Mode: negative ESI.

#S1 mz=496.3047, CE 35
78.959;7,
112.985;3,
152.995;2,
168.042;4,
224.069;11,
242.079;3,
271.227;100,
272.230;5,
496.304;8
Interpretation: Composition C23H47NO8P-; not identified further. Estimated probability 0.96. Retention 8.7 min.
Fragment ions: 78.959 O3P-; 168.042 C4H11NO4P-; 224.069 C7H15NO5P-; 271.227 C16H31O3-; 496.304 C23H47NO8P- (precursor)

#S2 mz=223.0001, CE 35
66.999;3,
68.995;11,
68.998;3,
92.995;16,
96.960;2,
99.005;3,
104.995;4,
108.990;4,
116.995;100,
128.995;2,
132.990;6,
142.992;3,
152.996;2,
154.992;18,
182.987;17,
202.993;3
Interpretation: Composition C6H2F7O-; not identified further. Estimated probability 0.98. Retention 8.3 min.
Fragment ions: 68.995 CF3-; 92.995 C3F3-; 116.995 C5F3-; 154.992 C5F5- (CH2F2O lost)

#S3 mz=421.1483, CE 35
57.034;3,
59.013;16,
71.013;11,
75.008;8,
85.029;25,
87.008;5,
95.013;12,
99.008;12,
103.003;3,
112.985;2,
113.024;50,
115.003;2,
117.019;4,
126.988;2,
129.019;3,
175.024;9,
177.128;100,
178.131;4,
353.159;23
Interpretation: Likely formula C18H26O7 ([M-H+HCOONa]-, ion C19H26NaO9-). Class: Organooxygen compounds. This ion alone may not settle the call. Estimated probability 0.92. Retention 8.2 min.
Fragment ions: 59.013 C2H3O2-; 71.013 C3H3O2-; 75.008 C2H3O3-; 85.029 C4H5O2-; 87.008 C3H3O3-; 95.013 C5H3O2-; 99.008 C4H3O3-; 113.024 C5H5O3-; 117.019 C4H5O4-; 175.024 C6H7O6-; 177.128 C12H17O-; 353.159 C18H25O7- (CHNaO2 lost)

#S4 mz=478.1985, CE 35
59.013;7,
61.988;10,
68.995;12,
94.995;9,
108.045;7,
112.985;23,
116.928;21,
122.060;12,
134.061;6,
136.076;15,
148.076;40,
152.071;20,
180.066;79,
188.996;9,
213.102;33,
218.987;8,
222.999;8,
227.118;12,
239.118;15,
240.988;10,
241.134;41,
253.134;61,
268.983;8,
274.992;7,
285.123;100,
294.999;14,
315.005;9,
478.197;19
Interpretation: Likely formula C26H29N3O6 ([M-H]-, ion C26H28N3O6-). Class: Tetrapyrroles and derivatives. Estimated probability 0.98. Retention 8.9 min.
Chance of each structure for C26H29N3O6 [M-H]-: C=CC1=C(C)C(=Cc2[nH]c(Cc3[nH]c(C=O)c(C)c3CCC(=O)O)c(CCC(=O)O)c2C)NC1=O 11%; C=CC1=C(C)C(=O)NC1=Cc1[nH]c(Cc2[nH]c(C=O)c(C)c2CCC(=O)O)c(CCC(=O)O)c1C 8%; other 81%
Fragment ions: 59.013 C2H3O2-; 108.045 C6H6NO-; 122.060 C7H8NO-; 134.061 C8H8NO-; 136.076 C8H10NO-; 148.076 C9H10NO-; 152.071 C8H10NO2-; 180.066 C9H10NO3-; 213.102 C13H13N2O-; 227.118 C14H15N2O-; 239.118 C15H15N2O-; 241.134 C15H17N2O-; 253.134 C16H17N2O-; 285.123 C16H17N2O3-; 478.197 C26H28N3O6- (precursor)

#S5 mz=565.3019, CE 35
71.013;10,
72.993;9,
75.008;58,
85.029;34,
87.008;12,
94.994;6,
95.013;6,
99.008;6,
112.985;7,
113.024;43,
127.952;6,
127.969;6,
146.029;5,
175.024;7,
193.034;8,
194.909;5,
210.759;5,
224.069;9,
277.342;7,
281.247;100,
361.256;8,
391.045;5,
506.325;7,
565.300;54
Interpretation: Likely formula C30H46O10 ([M-H]-, ion C30H45O10-). Class: Steroids and steroid derivatives. Estimated probability 0.92. Retention 8.2 min.
Fragment ions: 71.013 C3H3O2-; 72.993 C2HO3-; 75.008 C2H3O3-; 85.029 C4H5O2-; 87.008 C3H3O3-; 95.013 C5H3O2-; 99.008 C4H3O3-; 113.024 C5H5O3-; 175.024 C6H7O6-; 193.034 C6H9O7-; 281.247 C18H33O2-; 565.300 C30H45O10- (precursor)

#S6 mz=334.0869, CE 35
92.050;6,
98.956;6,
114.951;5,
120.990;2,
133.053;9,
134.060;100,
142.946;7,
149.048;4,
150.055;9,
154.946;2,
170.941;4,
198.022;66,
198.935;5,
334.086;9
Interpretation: Likely formula C15H17N3O4S ([M-H]-, ion C15H16N3O4S-). Estimated probability 0.74. Retention 7.8 min.
Chance of each structure for C15H17N3O4S [M-H]-: N-[4-[(4-methoxyanilino)sulfamoyl]phenyl]acetamide, COc1ccc(NNS(=O)(=O)c2ccc(NC(C)=O)cc2)cc1 16%; other 84%
Fragment ions: 92.050 C6H6N-; 134.060 C8H8NO-; 150.055 C8H8NO2-; 198.022 C8H8NO3S-; 334.086 C15H16N3O4S- (precursor)

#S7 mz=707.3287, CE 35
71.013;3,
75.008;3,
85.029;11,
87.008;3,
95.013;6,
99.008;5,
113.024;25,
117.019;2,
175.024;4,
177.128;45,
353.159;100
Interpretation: Composition C36H51O14-; not identified further. Estimated probability 0.97. Retention 8.2 min.
Fragment ions: 85.029 C4H5O2-; 95.013 C5H3O2-; 99.008 C4H3O3-; 113.024 C5H5O3-; 175.024 C6H7O6-; 177.128 C12H17O-; 353.159 C18H25O7-

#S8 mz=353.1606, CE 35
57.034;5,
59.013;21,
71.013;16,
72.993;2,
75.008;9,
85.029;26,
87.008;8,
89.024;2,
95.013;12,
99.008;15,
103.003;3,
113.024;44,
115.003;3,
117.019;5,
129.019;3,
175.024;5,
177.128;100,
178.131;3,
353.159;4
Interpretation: Composition C18H25O7-; not identified further. Class: Organooxygen compounds. Estimated probability 1.00. Retention 8.2 min.
Fragment ions: 57.034 C3H5O-; 59.013 C2H3O2-; 71.013 C3H3O2-; 75.008 C2H3O3-; 85.029 C4H5O2-; 87.008 C3H3O3-; 95.013 C5H3O2-; 99.008 C4H3O3-; 113.024 C5H5O3-; 117.019 C4H5O4-; 175.024 C6H7O6-; 177.128 C12H17O-; 353.159 C18H25O7- (precursor)

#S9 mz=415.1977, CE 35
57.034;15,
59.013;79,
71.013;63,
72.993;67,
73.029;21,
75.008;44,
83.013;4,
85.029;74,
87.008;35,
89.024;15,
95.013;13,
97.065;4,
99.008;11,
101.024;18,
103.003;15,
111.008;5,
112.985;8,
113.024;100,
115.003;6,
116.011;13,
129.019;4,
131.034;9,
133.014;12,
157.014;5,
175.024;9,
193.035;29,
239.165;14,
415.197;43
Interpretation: Likely formula C20H32O9 ([M-H]-, ion C20H31O9-). Estimated probability 0.98. Retention 8.0 min.
Fragment ions: 57.034 C3H5O-; 59.013 C2H3O2-; 71.013 C3H3O2-; 72.993 C2HO3-; 73.029 C3H5O2-; 75.008 C2H3O3-; 83.013 C4H3O2-; 85.029 C4H5O2-; 87.008 C3H3O3-; 89.024 C3H5O3-; 95.013 C5H3O2-; 97.065 C6H9O-; 99.008 C4H3O3-; 101.024 C4H5O3-; 103.003 C3H3O4-; 111.008 C5H3O3-; 113.024 C5H5O3-; 115.003 C4H3O4-; 131.034 C5H7O4-; 133.014 C4H5O5-; 157.014 C6H5O5-; 175.024 C6H7O6-; 193.035 C6H9O7-; 239.165 C14H23O3-; 415.197 C20H31O9- (precursor)

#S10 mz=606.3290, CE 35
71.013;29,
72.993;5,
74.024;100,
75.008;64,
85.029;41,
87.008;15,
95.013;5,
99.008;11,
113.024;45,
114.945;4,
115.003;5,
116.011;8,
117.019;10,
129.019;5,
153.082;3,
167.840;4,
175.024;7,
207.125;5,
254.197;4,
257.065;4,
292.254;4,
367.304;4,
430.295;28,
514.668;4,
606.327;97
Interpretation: Likely formula C32H49NO10 ([M-H]-, ion C32H48NO10-). Class: Steroids and steroid derivatives. Estimated probability 0.94. Retention 8.1 min.
Chance of each structure for C32H49NO10 [M-H]-: CC(CCC(=O)NCC(=O)O)C1CCC2C3CC=C4CC(OC5OC(C(=O)O)C(O)C(O)C5O)CCC4(C)C3CCC12C (in silico) 17%; other 83%
Fragment ions: 71.013 C3H3O2-; 72.993 C2HO3-; 74.024 C2H4NO2-; 75.008 C2H3O3-; 85.029 C4H5O2-; 87.008 C3H3O3-; 95.013 C5H3O2-; 99.008 C4H3O3-; 113.024 C5H5O3-; 115.003 C4H3O4-; 117.019 C4H5O4-; 129.019 C5H5O4-; 175.024 C6H7O6-; 430.295 C26H40NO4-; 606.327 C32H48NO10- (precursor)

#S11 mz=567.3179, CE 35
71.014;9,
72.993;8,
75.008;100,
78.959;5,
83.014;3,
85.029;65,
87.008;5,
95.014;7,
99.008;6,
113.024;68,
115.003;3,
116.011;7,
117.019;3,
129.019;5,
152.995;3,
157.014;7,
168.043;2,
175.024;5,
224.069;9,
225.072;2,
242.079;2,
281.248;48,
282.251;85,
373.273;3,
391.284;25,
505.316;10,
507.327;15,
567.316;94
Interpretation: Likely formula C30H48O10 ([M-H]-, ion C30H47O10-). Class: Steroids and steroid derivatives. Estimated probability 0.92. Retention 8.2 min.
Chance of each structure for C30H48O10 [M-H]-: CC(CCC(=O)O)C1CCC2C3C(O)CC4CC(OC5OC(C(=O)O)C(O)C(O)C5O)CCC4(C)C3CCC12C 10%; hyodeoxycholate 6-O-(beta-glucuronate), CC(CCC(=O)O)C1CCC2C3CC(OC4OC(C(=O)O)C(O)C(O)C4O)C4CC(O)CCC4(C)C3CCC12C 7%; deoxycholic acid 3-glucuronide, CC(CCC(=O)O)C1CCC2C3CCC4CC(OC5OC(C(=O)O)C(O)C(O)C5O)CCC4(C)C3CC(O)C12C 3%; other 80%
Fragment ions: 71.014 C3H3O2-; 72.993 C2HO3-; 75.008 C2H3O3-; 85.029 C4H5O2-; 87.008 C3H3O3-; 95.014 C5H3O2-; 99.008 C4H3O3-; 113.024 C5H5O3-; 129.019 C5H5O4-; 157.014 C6H5O5-; 175.024 C6H7O6-; 281.248 C18H33O2-; 567.316 C30H47O10- (precursor)

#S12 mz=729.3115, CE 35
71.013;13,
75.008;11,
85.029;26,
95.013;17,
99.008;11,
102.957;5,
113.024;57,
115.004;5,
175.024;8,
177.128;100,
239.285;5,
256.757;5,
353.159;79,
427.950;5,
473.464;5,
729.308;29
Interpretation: Composition C36H50NaO14-; not identified further. This ion alone may not settle the call. Estimated probability 0.91. Retention 8.2 min.
Fragment ions: 71.013 C3H3O2-; 75.008 C2H3O3-; 85.029 C4H5O2-; 95.013 C5H3O2-; 99.008 C4H3O3-; 113.024 C5H5O3-; 115.004 C4H3O4-; 175.024 C6H7O6-; 177.128 C12H17O-; 353.159 C18H25O7-; 729.308 C36H50NaO14- (precursor)

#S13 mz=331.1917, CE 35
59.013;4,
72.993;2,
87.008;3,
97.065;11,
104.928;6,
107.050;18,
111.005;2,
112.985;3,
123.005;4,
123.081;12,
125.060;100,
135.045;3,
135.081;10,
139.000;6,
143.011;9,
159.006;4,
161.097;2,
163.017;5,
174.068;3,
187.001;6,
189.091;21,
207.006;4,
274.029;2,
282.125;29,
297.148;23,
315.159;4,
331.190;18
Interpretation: Composition C20H27O4-; not identified further. Class: Steroids and steroid derivatives. Estimated probability 0.99. Retention 7.8 min.
Fragment ions: 97.065 C6H9O-; 107.050 C7H7O-; 123.081 C8H11O-; 125.060 C7H9O2-; 135.081 C9H11O-; 189.091 C12H13O2-; 297.148 C19H21O3- (CH6O lost); 331.190 C20H27O4- (precursor)

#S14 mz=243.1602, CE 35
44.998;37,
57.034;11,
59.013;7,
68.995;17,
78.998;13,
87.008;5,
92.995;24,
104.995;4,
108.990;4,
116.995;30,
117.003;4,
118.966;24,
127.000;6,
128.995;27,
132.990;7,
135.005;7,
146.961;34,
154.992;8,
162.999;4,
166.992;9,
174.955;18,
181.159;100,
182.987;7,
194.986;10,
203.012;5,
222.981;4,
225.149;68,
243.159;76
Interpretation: Likely formula C13H24O4 ([M-H]-, ion C13H23O4-). Class: Fatty Acyls. Estimated probability 0.98. Retention 8.7 min.
Chance of each structure for C13H24O4 [M-H]-: Brassylic acid, O=C(O)CCCCCCCCCCCC(=O)O 23%; 2-propan-2-yldecanedioic acid, CC(C)C(CCCCCCCC(=O)O)C(=O)O 6%; other 71%
Fragment ions: 44.998 CHO2-; 57.034 C3H5O-; 59.013 C2H3O2-; 87.008 C3H3O3-; 181.159 C12H21O- (CH2O3 lost); 225.149 C13H21O3- (H2O lost); 243.159 C13H23O4- (precursor)

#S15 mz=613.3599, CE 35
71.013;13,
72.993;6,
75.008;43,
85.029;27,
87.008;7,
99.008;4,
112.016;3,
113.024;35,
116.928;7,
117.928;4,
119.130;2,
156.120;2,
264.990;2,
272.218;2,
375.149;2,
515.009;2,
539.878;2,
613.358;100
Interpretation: Ion formula probably C32H53O11-. Estimated probability 0.88. Retention 8.2 min.
Fragment ions: 71.013 C3H3O2-; 72.993 C2HO3-; 75.008 C2H3O3-; 85.029 C4H5O2-; 87.008 C3H3O3-; 99.008 C4H3O3-; 113.024 C5H5O3-; 613.358 C32H53O11- (precursor)

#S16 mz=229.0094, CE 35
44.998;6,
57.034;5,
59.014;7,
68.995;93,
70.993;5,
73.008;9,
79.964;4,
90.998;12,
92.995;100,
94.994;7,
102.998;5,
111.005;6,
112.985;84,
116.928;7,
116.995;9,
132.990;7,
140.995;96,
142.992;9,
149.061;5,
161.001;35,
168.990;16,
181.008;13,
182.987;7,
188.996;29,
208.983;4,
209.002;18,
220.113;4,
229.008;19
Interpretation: Composition C8H3F6O-; not identified further. Estimated probability 0.91. Retention 8.6 min.
Fragment ions: 68.995 CF3-; 70.993 C3FO-; 92.995 C3F3-; 116.995 C5F3-; 132.990 C5F3O- (C3H3F3 lost); 142.992 C4F5- (C4H3FO lost); 161.001 C7HF4- (CH2F2O lost); 182.987 C6F5O- (C2H3F lost); 209.002 C8H2F5O- (HF lost); 229.008 C8H3F6O- (precursor)

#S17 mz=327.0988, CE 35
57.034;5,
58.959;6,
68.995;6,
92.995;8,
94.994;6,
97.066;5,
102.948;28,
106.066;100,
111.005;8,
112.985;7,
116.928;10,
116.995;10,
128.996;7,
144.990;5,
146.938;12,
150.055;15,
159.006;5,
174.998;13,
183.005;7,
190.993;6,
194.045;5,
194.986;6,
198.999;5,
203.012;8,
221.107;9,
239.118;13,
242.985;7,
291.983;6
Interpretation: Likely formula C17H16N2O5 ([M-H]-, ion C17H15N2O5-). Estimated probability 0.93. Retention 8.4 min.
Fragment ions: 57.034 C3H5O-; 97.066 C6H9O-; 106.066 C7H8N-; 150.055 C8H8NO2-; 194.045 C9H8NO4-; 221.107 C15H13N2-; 239.118 C15H15N2O- (C2O4 lost)

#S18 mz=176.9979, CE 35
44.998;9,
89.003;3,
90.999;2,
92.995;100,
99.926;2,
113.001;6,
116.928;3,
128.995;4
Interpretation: Composition C4H2F5O2-; not identified further. Estimated probability 0.99. Retention 8.0 min.
Fragment ions: 44.998 CHO2-; 92.995 C3F3- (CH2F2O2 lost); 113.001 C3HF4- (CHFO2 lost); 128.995 C3HF4O- (CHFO lost)

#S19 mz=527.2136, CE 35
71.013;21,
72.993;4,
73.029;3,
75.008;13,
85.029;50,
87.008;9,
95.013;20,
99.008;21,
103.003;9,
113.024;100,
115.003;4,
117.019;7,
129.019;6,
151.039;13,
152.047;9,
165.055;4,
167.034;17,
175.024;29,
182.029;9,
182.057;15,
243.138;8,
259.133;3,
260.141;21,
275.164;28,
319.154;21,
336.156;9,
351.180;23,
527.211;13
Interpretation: Likely formula C25H36O12 ([M-H]-, ion C25H35O12-). Estimated probability 0.99. Retention 7.8 min.
Fragment ions: 71.013 C3H3O2-; 75.008 C2H3O3-; 85.029 C4H5O2-; 87.008 C3H3O3-; 95.013 C5H3O2-; 99.008 C4H3O3-; 103.003 C3H3O4-; 113.024 C5H5O3-; 115.003 C4H3O4-; 117.019 C4H5O4-; 129.019 C5H5O4-; 151.039 C8H7O3-; 167.034 C8H7O4-; 175.024 C6H7O6-; 182.057 C9H10O4-•; 243.138 C16H19O2-; 260.141 C16H20O3-•; 275.164 C17H23O3-; 319.154 C18H23O5-; 351.180 C19H27O6-; 527.211 C25H35O12- (precursor)

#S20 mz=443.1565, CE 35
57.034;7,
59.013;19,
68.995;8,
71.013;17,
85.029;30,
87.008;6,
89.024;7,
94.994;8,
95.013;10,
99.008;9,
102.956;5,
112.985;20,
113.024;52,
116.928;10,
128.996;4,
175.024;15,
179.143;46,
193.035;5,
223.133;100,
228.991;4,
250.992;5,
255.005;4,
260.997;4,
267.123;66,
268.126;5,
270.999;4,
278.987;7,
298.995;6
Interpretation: Likely formula C20H28O11 ([M-H]-, ion C20H27O11-). Estimated probability 0.92. Retention 8.4 min.
Chance of each structure for C20H28O11 [M-H]-: CC12CCC(C(=O)OC3OC(C(=O)O)C(O)C(O)C3O)C(CCC(=O)O)C1CCC2=O 10%; CCCCCc1oc(CCC(=O)OC2OC(C(=O)O)C(O)C(O)C2O)c(C(=O)O)c1C (in silico) 3%; other 87%
Fragment ions: 57.034 C3H5O-; 59.013 C2H3O2-; 71.013 C3H3O2-; 85.029 C4H5O2-; 87.008 C3H3O3-; 89.024 C3H5O3-; 95.013 C5H3O2-; 99.008 C4H3O3-; 113.024 C5H5O3-; 175.024 C6H7O6-; 179.143 C12H19O-; 193.035 C6H9O7-; 223.133 C13H19O3-; 267.123 C14H19O5-

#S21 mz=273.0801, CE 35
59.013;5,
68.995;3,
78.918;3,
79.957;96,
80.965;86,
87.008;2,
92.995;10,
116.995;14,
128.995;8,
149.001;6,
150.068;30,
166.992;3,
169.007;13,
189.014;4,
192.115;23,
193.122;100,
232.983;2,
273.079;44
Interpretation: Likely formula C12H18O5S ([M-H]-, ion C12H17O5S-). Class: Organic sulfuric acids and derivatives. Estimated probability 0.99. Retention 8.4 min.
Chance of each structure for C12H18O5S [M-H]-: [4-hydroxy-3,5-di(propan-2-yl)phenyl] hydrogen sulfate, CC(C)c1cc(OS(=O)(=O)O)cc(C(C)C)c1O 9%; CC(C)c1cc(OS(=O)(=O)O)c(C(C)C)cc1O (in silico) 5%; CC(C)c1cc(O)cc(C(C)C)c1OS(=O)(=O)O (in silico) 3%; other 83%
Fragment ions: 59.013 C2H3O2-; 80.965 HO3S-; 150.068 C9H10O2-•; 192.115 C12H16O2-•; 193.122 C12H17O2- (SO3 lost); 273.079 C12H17O5S- (precursor)

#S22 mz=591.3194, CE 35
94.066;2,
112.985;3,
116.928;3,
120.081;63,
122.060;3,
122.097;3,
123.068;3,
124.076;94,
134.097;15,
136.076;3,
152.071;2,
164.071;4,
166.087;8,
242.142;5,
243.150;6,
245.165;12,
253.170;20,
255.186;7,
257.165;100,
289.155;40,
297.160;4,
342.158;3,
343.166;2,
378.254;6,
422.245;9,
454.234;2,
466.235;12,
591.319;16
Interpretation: Likely formula C33H44N4O6 ([M-H]-, ion C33H43N4O6-). Class: Tetrapyrroles and derivatives. Estimated probability 0.98. Retention 8.7 min.
Chance of each structure for C33H44N4O6 [M-H]-: Urobilinogen, CCC1=C(C)C(Cc2[nH]c(Cc3[nH]c(CC4NC(=O)C(C)=C4CC)c(C)c3CCC(=O)O)c(CCC(=O)O)c2C)NC1=O 43%; CCC1=C(C)C(Cc2[nH]c(Cc3[nH]c(CC4NC(=O)C(CC)=C4C)c(C)c3CCC(=O)O)c(CCC(=O)O)c2C)NC1=O 6%; other 51%
Fragment ions: 120.081 C8H10N-; 124.076 C7H10NO-; 134.097 C9H12N-; 166.087 C9H12NO2-; 243.150 C15H19N2O-; 245.165 C15H21N2O-; 253.170 C17H21N2-; 255.186 C17H23N2-; 257.165 C16H21N2O-; 466.235 C31H32NO3-; 591.319 C33H43N4O6- (precursor)

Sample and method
Organism or sample type: Homo sapiens
Mass spectrometer: Thermo Orbitrap Fusion Lumos Tribrid
Method: reversed-phase negative
Time: day 28 after CAR T infusion
Clinical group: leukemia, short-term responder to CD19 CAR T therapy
Treatment: CD19 CAR T cell therapy
Material: bone marrow serum
Sample metadata: sample source: Bone marrow serum
Dataset: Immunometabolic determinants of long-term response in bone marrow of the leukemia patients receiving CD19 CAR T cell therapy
